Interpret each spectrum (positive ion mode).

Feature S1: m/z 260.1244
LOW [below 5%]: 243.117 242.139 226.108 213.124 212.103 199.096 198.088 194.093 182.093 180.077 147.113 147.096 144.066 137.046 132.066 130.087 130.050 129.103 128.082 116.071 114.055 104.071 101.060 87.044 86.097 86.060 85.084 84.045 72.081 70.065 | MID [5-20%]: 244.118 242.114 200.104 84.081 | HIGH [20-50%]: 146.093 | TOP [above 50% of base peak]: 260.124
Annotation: The ion is C10H18N3O5+. RT 0.3 min.
Peak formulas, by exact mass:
  260.124 C10H18N3O5+ precursor
  242.114 C10H16N3O4+ loss of H2O
  212.103 C9H14N3O3+ loss of CH4O2
  200.104 C8H14N3O3+ loss of C2H4O2
  198.088 C8H12N3O3+ loss of C2H6O2
  194.093 C9H12N3O2+ loss of CH6O3
  182.093 C8H12N3O2+ loss of C2H6O3
  180.077 C8H10N3O2+ loss of C2H8O3
  147.113 C6H15N2O2+ loss of C4H3NO3
  146.093 C5H12N3O2+ loss of C5H6O3
  144.066 C6H10NO3+ loss of C4H8N2O2
  132.066 C5H10NO3+ loss of C5H8N2O2
  130.087 C6H12NO2+ loss of C4H6N2O3
  130.050 C5H8NO3+ loss of C5H10N2O2
  129.103 C6H13N2O+ loss of C4H5NO4
  128.082 C5H10N3O+ loss of C5H8O4
  116.071 C5H10NO2+ loss of C5H8N2O3
  114.055 C5H8NO2+ loss of C5H10N2O3
  104.071 C4H10NO2+ loss of C6H8N2O3
  101.060 C5H9O2+ loss of C5H9N3O3
  87.044 C4H7O2+ loss of C6H11N3O3
  86.097 C5H12N+ loss of C5H6N2O5
  86.060 C4H8NO+ loss of C6H10N2O4
  84.081 C5H10N+ loss of C5H8N2O5
  84.045 C4H6NO+ loss of C6H12N2O4
  72.081 C4H10N+ loss of C6H8N2O5
  70.065 C4H8N+ loss of C6H10N2O5

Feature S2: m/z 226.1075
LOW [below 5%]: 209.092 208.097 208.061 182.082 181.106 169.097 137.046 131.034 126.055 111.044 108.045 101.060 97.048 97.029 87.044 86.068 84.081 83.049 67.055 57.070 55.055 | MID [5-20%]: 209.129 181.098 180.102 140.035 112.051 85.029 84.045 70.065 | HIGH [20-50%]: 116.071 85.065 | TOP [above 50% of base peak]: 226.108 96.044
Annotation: The ion is C11H16NO4+. RT 0.3 min.
Peak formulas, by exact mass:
  226.108 C11H16NO4+ precursor
  180.102 C10H14NO2+ loss of CH2O2
  140.035 C6H6NO3+ loss of C5H10O
  116.071 C5H10NO2+ loss of C6H6O2
  111.044 C6H7O2+ loss of C5H9NO2
  108.045 C6H6NO+ loss of C5H10O3
  101.060 C5H9O2+ loss of C6H7NO2
  96.044 C5H6NO+ loss of C6H10O3
  87.044 C4H7O2+ loss of C7H9NO2
  85.065 C5H9O+ loss of C6H7NO3
  85.029 C4H5O2+ loss of C7H11NO2
  84.081 C5H10N+ loss of C6H6O4
  84.045 C4H6NO+ loss of C7H10O3
  70.065 C4H8N+ loss of C7H8O4
  67.055 C5H7+ loss of C6H9NO4
Chance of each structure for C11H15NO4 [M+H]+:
  O=C(O)C1CCCN1Cc1ccc(CO)o1: 11%
  none of these: 89%

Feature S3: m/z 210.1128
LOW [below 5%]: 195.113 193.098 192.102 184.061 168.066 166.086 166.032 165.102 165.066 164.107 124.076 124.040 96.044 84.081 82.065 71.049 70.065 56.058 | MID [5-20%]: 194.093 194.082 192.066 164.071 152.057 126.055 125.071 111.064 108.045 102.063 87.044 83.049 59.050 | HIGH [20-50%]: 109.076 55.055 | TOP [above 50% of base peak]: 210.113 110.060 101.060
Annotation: C11H16NO3+; most likely C11H15NO3 as [M+H]+. No structure assigned. RT 0.3 min.
Peak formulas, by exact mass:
  210.113 C11H16NO3+ precursor
  194.082 C10H12NO3+ loss of CH4
  168.066 C8H10NO3+ loss of C3H6
  166.086 C9H12NO2+ loss of C2H4O
  164.071 C9H10NO2+ loss of C2H6O
  126.055 C6H8NO2+ loss of C5H8O
  110.060 C6H8NO+ loss of C5H8O2
  108.045 C6H6NO+ loss of C5H10O2
  101.060 C5H9O2+ loss of C6H7NO
  96.044 C5H6NO+ loss of C6H10O2
  87.044 C4H7O2+ loss of C7H9NO
  83.049 C5H7O+ loss of C6H9NO2
  59.050 C3H7O+ loss of C8H9NO2
  55.055 C4H7+ loss of C7H9NO3

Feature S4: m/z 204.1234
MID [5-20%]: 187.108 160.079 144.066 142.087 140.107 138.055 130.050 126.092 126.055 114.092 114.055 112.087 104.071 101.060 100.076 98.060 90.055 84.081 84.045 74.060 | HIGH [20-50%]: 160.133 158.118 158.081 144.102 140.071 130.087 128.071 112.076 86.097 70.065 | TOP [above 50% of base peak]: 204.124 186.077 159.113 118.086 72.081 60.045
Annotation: The ion is C9H18NO4+. Class: Carboxylic acids and derivatives. RT 0.4 min.
Peak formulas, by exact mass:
  204.124 C9H18NO4+ precursor
  160.133 C8H18NO2+ loss of CO2
  158.118 C8H16NO2+ loss of CH2O2
  158.081 C7H12NO3+ loss of C2H6O
  144.102 C7H14NO2+ loss of C2H4O2
  144.066 C6H10NO3+ loss of C3H8O
  142.087 C7H12NO2+ loss of C2H6O2
  140.107 C8H14NO+ loss of CH2O2 + H2O
  140.071 C7H10NO2+ loss of C2H8O2
  138.055 C7H8NO2+ loss of C2H10O2
  130.087 C6H12NO2+ loss of C3H6O2
  130.050 C5H8NO3+ loss of C4H10O
  128.071 C6H10NO2+ loss of C3H8O2
  126.092 C7H12NO+ loss of C2H6O3
  126.055 C6H8NO2+ loss of C3H10O2
  118.086 C5H12NO2+ loss of C4H6O2
  114.092 C6H12NO+ loss of C3H6O3
  114.055 C5H8NO2+ loss of C4H10O2
  112.076 C6H10NO+ loss of C3H8O3
  104.071 C4H10NO2+ loss of C5H8O2
  101.060 C5H9O2+ loss of C4H9NO2
  100.076 C5H10NO+ loss of C4H8O3
  98.060 C5H8NO+ loss of C4H10O3
  90.055 C3H8NO2+ loss of C6H10O2
  86.097 C5H12N+ loss of C4H6O4
  84.081 C5H10N+ loss of C4H8O4
  84.045 C4H6NO+ loss of C5H12O3
  74.060 C3H8NO+ loss of C6H10O3
  72.081 C4H10N+ loss of C5H8O4
  70.065 C4H8N+ loss of C5H10O4
  60.045 C2H6NO+ loss of C7H12O3

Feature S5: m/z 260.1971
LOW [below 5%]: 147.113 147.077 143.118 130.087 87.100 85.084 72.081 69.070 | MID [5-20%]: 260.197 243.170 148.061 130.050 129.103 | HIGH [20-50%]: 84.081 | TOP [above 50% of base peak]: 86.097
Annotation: C12H26N3O3+; most likely C12H25N3O3 as [M+H]+. No structure assigned. Class: Carboxylic acids and derivatives. RT 0.4 min.
Peak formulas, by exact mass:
  260.197 C12H26N3O3+ precursor
  243.170 C12H23N2O3+ loss of NH3
  147.113 C6H15N2O2+ loss of C6H11NO
  130.050 C5H8NO3+ loss of C7H18N2
  129.103 C6H13N2O+ loss of C6H13NO2
  86.097 C5H12N+ loss of C7H14N2O3
  84.081 C5H10N+ loss of C7H16N2O3
  69.070 C5H9+ loss of C7H17N3O3
Chance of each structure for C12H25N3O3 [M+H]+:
  isoleucyl-lysine, CCC(C)C(N)C(=O)NC(CCCCN)C(=O)O: 17%
  leucyllysine, CC(C)CC(N)C(=O)NC(CCCCN)C(=O)O: 10%
  H-Lys-Leu-OH, CC(C)CC(NC(=O)C(N)CCCCN)C(=O)O: 4%
  Lysyl-Isoleucine, CCC(C)C(NC(=O)C(N)CCCCN)C(=O)O: 4%
  none of these: 65%

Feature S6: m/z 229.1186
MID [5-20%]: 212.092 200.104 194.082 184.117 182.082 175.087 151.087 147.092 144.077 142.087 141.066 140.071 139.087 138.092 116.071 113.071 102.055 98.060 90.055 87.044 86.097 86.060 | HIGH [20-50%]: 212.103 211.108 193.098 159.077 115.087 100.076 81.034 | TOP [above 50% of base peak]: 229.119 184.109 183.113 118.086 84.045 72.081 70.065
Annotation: C10H17N2O4+; most likely C10H16N2O4 as [M+H]+. No structure assigned. Class: Carboxylic acids and derivatives. RT 0.4 min.
Peak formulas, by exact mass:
  229.119 C10H17N2O4+ precursor
  212.092 C10H14NO4+ loss of NH3
  211.108 C10H15N2O3+ loss of H2O
  194.082 C10H12NO3+ loss of H2O + NH3
  193.098 C10H13N2O2+ loss of 2 H2O
  183.113 C9H15N2O2+ loss of CH2O2
  182.082 C9H12NO3+ loss of CH5NO
  175.087 C10H11N2O+ loss of 3 H2O
  159.077 C6H11N2O3+ loss of C4H6O
  151.087 C8H11N2O+ loss of C2H6O3
  147.092 C9H11N2+ loss of CH6O4
  142.087 C7H12NO2+ loss of C3H5NO2
  141.066 C6H9N2O2+ loss of C4H8O2
  140.071 C7H10NO2+ loss of C3H7NO2
  139.087 C7H11N2O+ loss of C3H6O3
  138.092 C8H12NO+ loss of C2H5NO3
  118.086 C5H12NO2+ loss of C5H5NO2
  116.071 C5H10NO2+ loss of C5H7NO2
  115.087 C5H11N2O+ loss of C5H6O3
  113.071 C5H9N2O+ loss of C5H8O3
  102.055 C4H8NO2+ loss of C6H9NO2
  100.076 C5H10NO+ loss of C5H7NO3
  98.060 C5H8NO+ loss of C5H9NO3
  90.055 C3H8NO2+ loss of C7H9NO2
  87.044 C4H7O2+ loss of C6H10N2O2
  86.097 C5H12N+ loss of C5H5NO4
  86.060 C4H8NO+ loss of C6H9NO3
  84.045 C4H6NO+ loss of C6H11NO3
  81.034 C5H5O+ loss of C5H12N2O3
  72.081 C4H10N+ loss of C6H7NO4
  70.065 C4H8N+ loss of C6H9NO4
Chance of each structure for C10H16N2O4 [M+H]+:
  Pyroglutamylvaline, CC(C)C(NC(=O)C1CCC(=O)N1)C(=O)O: 19%
  3-(3,6-dioxo-5-propan-2-ylpiperazin-2-yl)propanoic acid, CC(C)C1NC(=O)C(CCC(=O)O)NC1=O: 3%
  none of these: 78%

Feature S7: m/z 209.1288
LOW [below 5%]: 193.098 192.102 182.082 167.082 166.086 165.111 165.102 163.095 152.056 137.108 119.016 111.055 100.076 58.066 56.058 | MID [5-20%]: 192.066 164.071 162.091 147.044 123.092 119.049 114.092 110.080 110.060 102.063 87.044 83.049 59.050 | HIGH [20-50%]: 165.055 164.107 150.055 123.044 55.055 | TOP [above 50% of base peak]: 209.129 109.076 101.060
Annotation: The ion is C11H17N2O2+. RT 0.4 min.
Peak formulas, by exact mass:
  209.129 C11H17N2O2+ precursor
  167.082 C8H11N2O2+ loss of C3H6
  164.107 C10H14NO+ loss of CH3NO
  164.071 C9H10NO2+ loss of C2H7N
  162.091 C10H12NO+ loss of CH5NO
  150.055 C8H8NO2+ loss of C3H9N
  123.092 C7H11N2+ loss of C4H6O2
  123.044 C7H7O2+ loss of C4H10N2
  119.049 C8H7O+ loss of C3H10N2O
  114.092 C6H12NO+ loss of C5H5NO
  111.055 C5H7N2O+ loss of C6H10O
  110.060 C6H8NO+ loss of C5H9NO
  109.076 C6H9N2+ loss of C5H8O2
  101.060 C5H9O2+ loss of C6H8N2
  87.044 C4H7O2+ loss of C7H10N2
  83.049 C5H7O+ loss of C6H10N2O
  59.050 C3H7O+ loss of C8H10N2O
  55.055 C4H7+ loss of C7H10N2O2

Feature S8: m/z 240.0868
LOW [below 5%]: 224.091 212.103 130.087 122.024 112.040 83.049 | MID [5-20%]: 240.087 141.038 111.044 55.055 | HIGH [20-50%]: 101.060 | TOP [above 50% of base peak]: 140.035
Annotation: C11H14NO5+; most likely C11H13NO5 as [M+H]+. No structure assigned. Class: Pyridines and derivatives. RT 0.4 min.
Peak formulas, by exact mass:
  240.087 C11H14NO5+ precursor
  140.035 C6H6NO3+ loss of C5H8O2
  122.024 C6H4NO2+ loss of C5H10O3
  111.044 C6H7O2+ loss of C5H7NO3
  101.060 C5H9O2+ loss of C6H5NO3
  83.049 C5H7O+ loss of C6H7NO4
  55.055 C4H7+ loss of C7H7NO5

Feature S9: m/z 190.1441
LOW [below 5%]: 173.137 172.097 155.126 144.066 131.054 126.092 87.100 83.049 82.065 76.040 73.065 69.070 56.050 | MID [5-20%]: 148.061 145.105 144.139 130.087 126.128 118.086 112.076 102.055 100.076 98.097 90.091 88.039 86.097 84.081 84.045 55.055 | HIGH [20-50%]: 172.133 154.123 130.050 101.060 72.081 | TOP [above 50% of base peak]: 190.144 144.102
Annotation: C9H20NO3+; most likely C9H19NO3 as [M+H]+. No structure assigned. RT 0.4 min.
Peak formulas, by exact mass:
  190.144 C9H20NO3+ precursor
  172.133 C9H18NO2+ loss of H2O
  154.123 C9H16NO+ loss of 2 H2O
  144.139 C8H18NO+ loss of CH2O2
  144.102 C7H14NO2+ loss of C2H6O
  130.087 C6H12NO2+ loss of C3H8O
  126.128 C8H16N+ loss of CH2O2 + H2O
  118.086 C5H12NO2+ loss of C4H8O
  112.076 C6H10NO+ loss of C3H10O2
  102.055 C4H8NO2+ loss of C5H12O
  101.060 C5H9O2+ loss of C4H11NO
  100.076 C5H10NO+ loss of C4H10O2
  98.097 C6H12N+ loss of C3H8O3
  90.091 C4H12NO+ loss of C5H8O2
  88.039 C3H6NO2+ loss of C6H14O
  86.097 C5H12N+ loss of C4H8O3
  84.081 C5H10N+ loss of C4H10O3
  84.045 C4H6NO+ loss of C5H14O2
  83.049 C5H7O+ loss of C4H13NO2
  82.065 C5H8N+ loss of C4H12O3
  76.040 C2H6NO2+ loss of C7H14O
  73.065 C4H9O+ loss of C5H11NO2
  72.081 C4H10N+ loss of C5H10O3
  69.070 C5H9+ loss of C4H11NO3
  55.055 C4H7+ loss of C5H13NO3

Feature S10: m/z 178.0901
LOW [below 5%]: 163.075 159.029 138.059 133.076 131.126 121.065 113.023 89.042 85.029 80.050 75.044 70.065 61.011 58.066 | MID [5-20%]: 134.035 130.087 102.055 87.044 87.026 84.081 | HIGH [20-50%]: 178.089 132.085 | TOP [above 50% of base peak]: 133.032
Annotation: C7H16NO2S+; most likely C7H15NO2S as [M+H]+. No structure assigned. Class: Carboxylic acids and derivatives. RT 0.4 min.
Peak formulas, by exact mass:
  178.089 C7H16NO2S+ precursor
  133.032 C5H9O2S+ loss of C2H7N
  132.085 C6H14NS+ loss of CH2O2
  130.087 C6H12NO2+ loss of CH4S
  102.055 C4H8NO2+ loss of C3H8S
  87.044 C4H7O2+ loss of C3H9NS
  87.026 C4H7S+ loss of C3H9NO2
  84.081 C5H10N+ loss of C2H6O2S
  61.011 C2H5S+ loss of C5H11NO2
  58.066 C3H8N+ loss of C4H8O2S
Chance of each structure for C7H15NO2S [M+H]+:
  2-(dimethylamino)-4-methylsulfanylbutanoic acid, CSCCC(C(=O)O)N(C)C: 35%
  2-(ethylamino)-4-methylsulfanylbutanoic acid, CCNC(CCSC)C(=O)O: 6%
  none of these: 59%

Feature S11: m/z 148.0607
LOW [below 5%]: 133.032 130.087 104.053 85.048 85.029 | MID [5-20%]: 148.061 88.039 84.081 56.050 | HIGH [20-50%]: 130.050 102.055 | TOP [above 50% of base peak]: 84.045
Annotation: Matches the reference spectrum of glutamic acid. Formula C5H9NO4, ion [M+H]+, structure C(=O)(O)CCC(N)C(=O)O. (Carboxylic acids and derivatives). RT 0.4 min.
Peak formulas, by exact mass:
  148.061 C5H10NO4+ precursor
  130.050 C5H8NO3+ loss of H2O
  102.055 C4H8NO2+ loss of CH2O2
  85.029 C4H5O2+ loss of CH5NO2
  84.045 C4H6NO+ loss of CH2O2 + H2O
  56.050 C3H6N+ loss of C2H4O4

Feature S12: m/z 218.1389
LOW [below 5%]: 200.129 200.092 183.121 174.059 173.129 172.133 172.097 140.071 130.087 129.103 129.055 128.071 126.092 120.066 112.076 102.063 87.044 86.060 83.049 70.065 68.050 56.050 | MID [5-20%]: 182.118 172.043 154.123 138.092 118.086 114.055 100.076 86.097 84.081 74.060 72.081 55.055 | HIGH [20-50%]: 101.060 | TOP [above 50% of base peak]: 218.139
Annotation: The ion is C10H20NO4+. RT 0.4 min.
Peak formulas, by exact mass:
  218.139 C10H20NO4+ precursor
  200.129 C10H18NO3+ loss of H2O
  182.118 C10H16NO2+ loss of 2 H2O
  172.133 C9H18NO2+ loss of CH2O2
  172.097 C8H14NO3+ loss of C2H6O
  154.123 C9H16NO+ loss of CH2O2 + H2O
  140.071 C7H10NO2+ loss of C3H10O2
  138.092 C8H12NO+ loss of C2H8O3
  130.087 C6H12NO2+ loss of C4H8O2
  129.055 C6H9O3+ loss of C4H11NO
  128.071 C6H10NO2+ loss of C4H10O2
  126.092 C7H12NO+ loss of C3H8O3
  120.066 C4H10NO3+ loss of C6H10O
  118.086 C5H12NO2+ loss of C5H8O2
  114.055 C5H8NO2+ loss of C5H12O2
  112.076 C6H10NO+ loss of C4H10O3
  101.060 C5H9O2+ loss of C5H11NO2
  100.076 C5H10NO+ loss of C5H10O3
  87.044 C4H7O2+ loss of C6H13NO2
  86.097 C5H12N+ loss of C5H8O4
  86.060 C4H8NO+ loss of C6H12O3
  84.081 C5H10N+ loss of C5H10O4
  83.049 C5H7O+ loss of C5H13NO3
  74.060 C3H8NO+ loss of C7H12O3
  72.081 C4H10N+ loss of C6H10O4
  70.065 C4H8N+ loss of C6H12O4
  68.050 C4H6N+ loss of C6H14O4
  56.050 C3H6N+ loss of C7H14O4
  55.055 C4H7+ loss of C6H13NO4

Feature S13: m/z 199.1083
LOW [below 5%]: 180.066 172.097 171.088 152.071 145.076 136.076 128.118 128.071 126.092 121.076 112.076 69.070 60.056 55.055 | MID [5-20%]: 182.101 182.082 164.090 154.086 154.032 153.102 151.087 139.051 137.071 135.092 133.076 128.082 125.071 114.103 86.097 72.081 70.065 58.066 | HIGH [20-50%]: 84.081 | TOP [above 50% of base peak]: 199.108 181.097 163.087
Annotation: C9H15N2O3+; most likely C9H14N2O3 as [M+H]+. No structure assigned. RT 0.4 min.
Peak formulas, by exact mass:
  199.108 C9H15N2O3+ precursor
  182.082 C9H12NO3+ loss of NH3
  181.097 C9H13N2O2+ loss of H2O
  172.097 C8H14NO3+ loss of HCN
  163.087 C9H11N2O+ loss of 2 H2O
  154.086 C8H12NO2+ loss of CH3NO
  153.102 C8H13N2O+ loss of CH2O2
  152.071 C8H10NO2+ loss of CH5NO
  151.087 C8H11N2O+ loss of CH4O2
  145.076 C9H9N2+ loss of 3 H2O
  139.051 C6H7N2O2+ loss of C3H8O
  137.071 C7H9N2O+ loss of C2H6O2
  136.076 C8H10NO+ loss of CH5NO2
  135.092 C8H11N2+ loss of CH2O2 + H2O
  133.076 C8H9N2+ loss of CH6O3
  128.071 C6H10NO2+ loss of C3H5NO
  126.092 C7H12NO+ loss of C2H3NO2
  125.071 C6H9N2O+ loss of C3H6O2
  121.076 C7H9N2+ loss of C2H6O3
  112.076 C6H10NO+ loss of C3H5NO2
  86.097 C5H12N+ loss of C4H3NO3
  84.081 C5H10N+ loss of C4H5NO3
  72.081 C4H10N+ loss of C5H5NO3
  70.065 C4H8N+ loss of C5H7NO3
  69.070 C5H9+ loss of C4H6N2O3
  58.066 C3H8N+ loss of C6H7NO3
  55.055 C4H7+ loss of C5H8N2O3
Chance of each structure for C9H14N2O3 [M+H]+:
  2-Methyl-3-(2',3',4'-trihydroxybutyl)pyrazine, Cc1nccnc1CC(O)C(O)CO: 8%
  4-(6-methylpyrazin-2-yl)butane-1,2,3-triol, Cc1cncc(CC(O)C(O)CO)n1: 4%
  none of these: 88%

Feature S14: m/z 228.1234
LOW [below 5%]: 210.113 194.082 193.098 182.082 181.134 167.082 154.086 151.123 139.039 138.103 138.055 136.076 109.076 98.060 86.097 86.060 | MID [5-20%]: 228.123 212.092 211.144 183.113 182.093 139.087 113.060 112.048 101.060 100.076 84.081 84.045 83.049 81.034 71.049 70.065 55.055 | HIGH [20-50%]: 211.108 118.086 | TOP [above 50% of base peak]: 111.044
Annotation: C11H18NO4+; most likely C11H17NO4 as [M+H]+. No structure assigned. RT 0.4 min.
Peak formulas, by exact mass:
  228.123 C11H18NO4+ precursor
  212.092 C10H14NO4+ loss of CH4
  210.113 C11H16NO3+ loss of H2O
  118.086 C5H12NO2+ loss of C6H6O2
  113.060 C6H9O2+ loss of C5H9NO2
  111.044 C6H7O2+ loss of C5H11NO2
  101.060 C5H9O2+ loss of C6H9NO2
  100.076 C5H10NO+ loss of C6H8O3
  98.060 C5H8NO+ loss of C6H10O3
  86.060 C4H8NO+ loss of C7H10O3
  84.081 C5H10N+ loss of C6H8O4
  84.045 C4H6NO+ loss of C7H12O3
  83.049 C5H7O+ loss of C6H11NO3
  81.034 C5H5O+ loss of C6H13NO3
  71.049 C4H7O+ loss of C7H11NO3
  70.065 C4H8N+ loss of C7H10O4
  55.055 C4H7+ loss of C7H11NO4

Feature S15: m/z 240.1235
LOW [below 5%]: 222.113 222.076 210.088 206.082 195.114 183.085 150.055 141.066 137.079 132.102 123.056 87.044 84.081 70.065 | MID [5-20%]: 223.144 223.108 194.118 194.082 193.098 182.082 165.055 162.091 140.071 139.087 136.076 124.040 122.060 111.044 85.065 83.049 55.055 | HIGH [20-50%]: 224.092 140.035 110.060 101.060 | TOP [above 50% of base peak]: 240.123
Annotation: C12H18NO4+; most likely C12H17NO4 as [M+H]+. No structure assigned. RT 0.5 min.
Peak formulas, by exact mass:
  240.123 C12H18NO4+ precursor
  224.092 C11H14NO4+ loss of CH4
  222.113 C12H16NO3+ loss of H2O
  206.082 C11H12NO3+ loss of CH6O
  194.118 C11H16NO2+ loss of CH2O2
  194.082 C10H12NO3+ loss of C2H6O
  182.082 C9H12NO3+ loss of C3H6O
  165.055 C9H9O3+ loss of C3H9NO
  162.091 C10H12NO+ loss of C2H6O3
  150.055 C8H8NO2+ loss of C4H10O2
  140.071 C7H10NO2+ loss of C5H8O2
  140.035 C6H6NO3+ loss of C6H12O
  136.076 C8H10NO+ loss of C4H8O3
  132.102 C6H14NO2+ loss of C6H4O2
  124.040 C6H6NO2+ loss of C6H12O2
  122.060 C7H8NO+ loss of C5H10O3
  111.044 C6H7O2+ loss of C6H11NO2
  110.060 C6H8NO+ loss of C6H10O3
  101.060 C5H9O2+ loss of C7H9NO2
  87.044 C4H7O2+ loss of C8H11NO2
  85.065 C5H9O+ loss of C7H9NO3
  84.081 C5H10N+ loss of C7H8O4
  83.049 C5H7O+ loss of C7H11NO3
  70.065 C4H8N+ loss of C8H10O4
  55.055 C4H7+ loss of C8H11NO4

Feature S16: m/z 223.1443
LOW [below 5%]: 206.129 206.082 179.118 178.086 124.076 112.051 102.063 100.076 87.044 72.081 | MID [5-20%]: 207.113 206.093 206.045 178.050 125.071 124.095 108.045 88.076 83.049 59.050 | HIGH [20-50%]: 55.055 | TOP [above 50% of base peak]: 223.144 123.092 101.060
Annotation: The ion is C12H19N2O2+. RT 0.5 min.
Peak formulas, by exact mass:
  223.144 C12H19N2O2+ precursor
  207.113 C11H15N2O2+ loss of CH4
  178.086 C10H12NO2+ loss of C2H7N
  125.071 C6H9N2O+ loss of C6H10O
  123.092 C7H11N2+ loss of C5H8O2
  108.045 C6H6NO+ loss of C6H13NO
  101.060 C5H9O2+ loss of C7H10N2
  100.076 C5H10NO+ loss of C7H9NO
  88.076 C4H10NO+ loss of C8H9NO
  83.049 C5H7O+ loss of C7H12N2O
  59.050 C3H7O+ loss of C9H12N2O
  55.055 C4H7+ loss of C8H12N2O2

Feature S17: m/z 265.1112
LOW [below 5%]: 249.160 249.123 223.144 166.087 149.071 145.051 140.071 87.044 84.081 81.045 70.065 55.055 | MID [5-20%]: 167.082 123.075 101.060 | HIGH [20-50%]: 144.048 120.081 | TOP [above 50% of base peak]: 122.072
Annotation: The ion is C12H17N4OS+. Class: Diazines. RT 0.5 min.
Peak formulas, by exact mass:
  144.048 C6H10NOS+ loss of C6H7N3
  122.072 C6H8N3+ loss of C6H9NOS
  120.081 C8H10N+ loss of C4H7N3OS

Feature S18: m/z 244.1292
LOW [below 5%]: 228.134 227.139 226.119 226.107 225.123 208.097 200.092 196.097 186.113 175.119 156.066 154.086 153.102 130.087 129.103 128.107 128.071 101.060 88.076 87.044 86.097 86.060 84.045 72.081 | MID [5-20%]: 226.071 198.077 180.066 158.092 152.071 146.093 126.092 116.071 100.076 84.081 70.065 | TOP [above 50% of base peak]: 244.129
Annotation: The ion is C10H18N3O4+. RT 0.5 min.
Peak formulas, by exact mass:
  244.129 C10H18N3O4+ precursor
  226.119 C10H16N3O3+ loss of H2O
  200.092 C9H14NO4+ loss of CH4N2
  198.077 C9H12NO4+ loss of CH6N2
  186.113 C9H16NO3+ loss of CH2N2O
  180.066 C9H10NO3+ loss of CH8N2O
  158.092 C6H12N3O2+ loss of C4H6O2
  156.066 C7H10NO3+ loss of C3H8N2O
  154.086 C8H12NO2+ loss of C2H6N2O2
  153.102 C8H13N2O+ loss of C2H5NO3
  152.071 C8H10NO2+ loss of C2H8N2O2
  146.093 C5H12N3O2+ loss of C5H6O2
  130.087 C6H12NO2+ loss of C4H6N2O2
  129.103 C6H13N2O+ loss of C4H5NO3
  128.107 C7H14NO+ loss of C3H4N2O3
  128.071 C6H10NO2+ loss of C4H8N2O2
  126.092 C7H12NO+ loss of C3H6N2O3
  116.071 C5H10NO2+ loss of C5H8N2O2
  101.060 C5H9O2+ loss of C5H9N3O2
  100.076 C5H10NO+ loss of C5H8N2O3
  88.076 C4H10NO+ loss of C6H8N2O3
  87.044 C4H7O2+ loss of C6H11N3O2
  86.097 C5H12N+ loss of C5H6N2O4
  86.060 C4H8NO+ loss of C6H10N2O3
  84.081 C5H10N+ loss of C5H8N2O4
  84.045 C4H6NO+ loss of C6H12N2O3
  72.081 C4H10N+ loss of C6H8N2O4
  70.065 C4H8N+ loss of C6H10N2O4

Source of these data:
Sample origin: Homo sapiens
Mass spectrometer: Q Exactive
Study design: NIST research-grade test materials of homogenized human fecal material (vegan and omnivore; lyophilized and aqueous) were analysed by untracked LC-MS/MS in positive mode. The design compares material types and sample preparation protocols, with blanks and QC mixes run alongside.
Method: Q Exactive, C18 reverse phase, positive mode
Treatment: vegan diet
Material: feces
Material form: lyophilized
Extract: methanol-water (1:1)
Study: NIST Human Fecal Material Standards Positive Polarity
Tags: Fecal, Stool, Omnivore Fecal Material, Vegan Fecal Material
MassIVE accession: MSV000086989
